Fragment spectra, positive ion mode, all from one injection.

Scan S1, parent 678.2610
Major, over 20% | 97.0288 [C5H5O2+] 181.0495 [C9H9O4+] 211.0600 [C10H11O5+] 277.0706 [C14H13O6+]
Minor, up to 20% | 189.0402 [C7H9O6+] 221.0810 [C12H13O4+] 233.0805 [C13H13O4+] 249.0746 267.8058 274.0972 295.0814 [C14H15O7+] 297.3630 313.0913 [C14H17O8+] 561.1451 [C23H29O16+]
Best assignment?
C29H44NO17+; most likely C29H40O17 as [M+NH4]+. No structure assigned. Likely class: Tannins. (p = 0.96). Eluted at 340 s.

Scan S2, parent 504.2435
Major, over 20% | 81.0703 [C6H9+] 95.0859 [C7H11+] 107.0859 [C8H11+] 109.1013 [C8H13+] 119.0857 [C9H11+] 147.1167 [C11H15+] 161.1324 [C12H17+] 185.1323 [C14H17+] 203.1429 [C14H19O+] 203.1792 [C15H23+] 221.1534 [C14H21O2+]
Minor, up to 20% | 93.0702 [C7H9+] 105.0701 [C8H9+] 121.1013 [C9H13+]
Identity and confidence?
C23H38NO11+; most likely C23H34O11 as [M+NH4]+. No structure assigned. (p = 0.97). Eluted at 360 s.

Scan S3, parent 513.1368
Major, over 20% | 427.1359 [C21H24NaO8+ (loss of C3H2O3)] 469.1467 [C23H26NaO9+ (loss of CO2)] 513.1367 [C24H26NaO11+ (precursor)]
Minor, up to 20% | 227.0518 [C8H12NaO6+] 265.0831 [C15H14NaO3+] 271.0425 [C9H12NaO8+] 451.1343
Annotation?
C24H26NaO11+; most likely C24H26O11 as [M+Na]+. No structure assigned. (p = 0.99). Eluted at 369 s.

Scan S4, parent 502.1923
Major, over 20% | 121.0285 [C7H5O2+] 219.1015 [C13H15O3+]
Minor, up to 20% | 81.0704 [C6H9+] 85.0289 [C4H5O2+] 97.0288 105.0186 [C3H5O4+] 109.0286 127.0390 [C6H7O3+] 139.0389 145.0495 [C6H9O4+] 159.0287
Best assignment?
C22H32NO12+; most likely C22H28O12 as [M+NH4]+. No structure assigned. Likely class: Benzene and substituted derivatives. (p = 0.99). Eluted at 368 s.

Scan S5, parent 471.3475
Major, over 20% | 189.1634 [C14H21+] 191.1792 [C14H23+] 199.1479 [C15H19+] 217.1588 [C15H21O+]
Minor, up to 20% | 95.0860 [C7H11+] 109.1015 [C8H13+] 149.1325 [C11H17+] 187.1475 [C14H19+] 201.1641 [C15H21+] 203.1794 [C15H23+] 245.1530 [C16H21O2+] 263.1635 453.3352 [C30H45O3+ (loss of H2O)] 471.3483 [C30H47O4+ (precursor)]
What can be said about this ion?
Level 3: related to the [M+H]+ ion of Platanic acid, CC(=O)C1CCC2(C(=O)O)CCC3(C)C(CCC4C5(C)CCC(O)C(C)(C)C5CCC43C)C12, with +C (+12.0000 Da). Ion C30H47O4+, neutral C30H46O4. Treat the relationship as a lead only. Eluted at 334 s.

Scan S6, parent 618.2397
Major, over 20% | 97.0288 [C5H5O2+] 121.0285 [C7H5O2+]
Minor, up to 20% | 151.0388 189.0398 217.0494 [C12H9O4+] 235.0598 [C12H11O5+] 253.0702 [C12H13O6+] 501.1249
What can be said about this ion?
C27H40NO15+; most likely C27H36O15 as [M+NH4]+. No structure assigned. (p = 0.71). Eluted at 343 s.

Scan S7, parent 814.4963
Major, over 20% | 191.1793 [C14H23+] 219.1731 455.3510 [C30H47O3+]
Minor, up to 20% | 121.1012 [C9H13+] 201.1637 [C15H21+] 203.1793 [C15H23+] 205.1951 [C15H25+] 217.1586 [C15H21O+] 247.1686 [C16H23O2+] 335.3262 335.3626 409.3487 [C29H45O+] 437.3402 [C30H45O2+] 670.5667
Identity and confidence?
C42H72NO14+; most likely C42H68O14 as [M+NH4]+. No structure assigned. (p = 0.95). Eluted at 339 s.
Candidates for C42H68O14 [M+NH4]+, with the chance of each: Eclalbasaponin I, CC1(C)CCC2(C(=O)OC3OC(CO)C(O)C(O)C3O)C(O)CC3(C)C(=CCC4C5(C)CCC(OC6OC(CO)C(O)C(O)C6O)C(C)(C)C5CCC43C)C2C1 (21%); CC1(CO)CCC2(C(=O)OC3OC(CO)C(O)C(O)C3O)CCC3(C)C(=CCC4C5(C)CCC(OC6OC(CO)C(O)C(O)C6O)C(C)(C)C5CCC43C)C2C1 (7%); other (72%)

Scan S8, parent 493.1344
Major, over 20% | 91.0546 [C7H7+]
Minor, up to 20% | 85.0289 [C4H5O2+] 87.0081 97.0287 [C5H5O2+] 105.0185 109.0287 [C6H5O2+] 127.0390 [C6H7O3+] 137.0232 [C7H5O3+] 145.0494 [C6H9O4+] 213.0392 [C9H9O6+] 227.0700 [C14H11O3+] 231.0500 [C9H11O7+] 385.0758 403.0877
Identity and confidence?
The ion is C23H25O12+. (p = 0.99). Eluted at 353 s.

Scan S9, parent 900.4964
Major, over 20% | 191.1793 [C14H23+] 205.1953 [C15H25+] 437.3419 [C30H45O2+] 455.3529 [C30H47O3+]
Minor, up to 20% | 95.0858 [C7H11+] 127.0396 [C6H7O3+] 163.1481 [C12H19+] 189.1639 [C14H21+] 201.1633 [C15H21+] 203.1797 [C15H23+] 247.1690 [C16H23O2+] 263.1632 [C16H23O3+] 265.1797 [C16H25O3+] 409.3456 [C29H45O+]
Which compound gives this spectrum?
C45H74NO17+; most likely C45H70O17 as [M+NH4]+. No structure assigned. Likely class: Prenol lipids. (p = 0.94). Eluted at 322 s.

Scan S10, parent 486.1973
Major, over 20% | 105.0337 [C7H5O+] 203.1064 [C13H15O2+]
Minor, up to 20% | 81.0704 [C6H9+] 85.0289 127.0391 [C6H7O3+] 145.0494
Identity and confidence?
C22H32NO11+; most likely C22H28O11 as [M+NH4]+. No structure assigned. (p = 0.99). Eluted at 357 s.

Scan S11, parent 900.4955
Major, over 20% | 191.1793 [C14H23+] 201.1636 [C15H21+] 203.1799 [C15H23+] 409.3435 437.3408 [C30H45O2+] 455.3514 [C30H47O3+]
Minor, up to 20% | 95.0860 [C7H11+] 149.1326 [C11H17+] 177.1635 [C13H21+] 189.1641 [C14H21+] 205.1955 [C15H25+] 217.1952 [C16H25+] 247.1688 [C16H23O2+] 391.3351 [C29H43+]
What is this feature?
C45H74NO17+; most likely C45H70O17 as [M+NH4]+. No structure assigned. Likely class: Prenol lipids. (p = 0.96). Eluted at 344 s.

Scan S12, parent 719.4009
Major, over 20% | 85.0289 [C4H5O2+] 105.0185 [C3H5O4+] 109.0286 [C6H5O2+] 127.0389 [C6H7O3+] 145.0493 [C6H9O4+] 189.1628 201.1637 [C15H21+] 205.1585 [C14H21O+] 231.0500 [C9H11O7+] 247.1687 [C16H23O2+] 407.3313 [C29H43O+] 425.3407 [C29H45O2+] 435.3254 [C30H43O2+]
Minor, up to 20% | 187.1482 [C14H19+]
Annotation?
The ion is C39H59O12+. (p = 0.93). Eluted at 322 s.

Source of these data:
Sample origin: Origanum
Acquired on: Orbitrap Fusion
Material: flower
Setting: botanical garden, adult live plants
Project: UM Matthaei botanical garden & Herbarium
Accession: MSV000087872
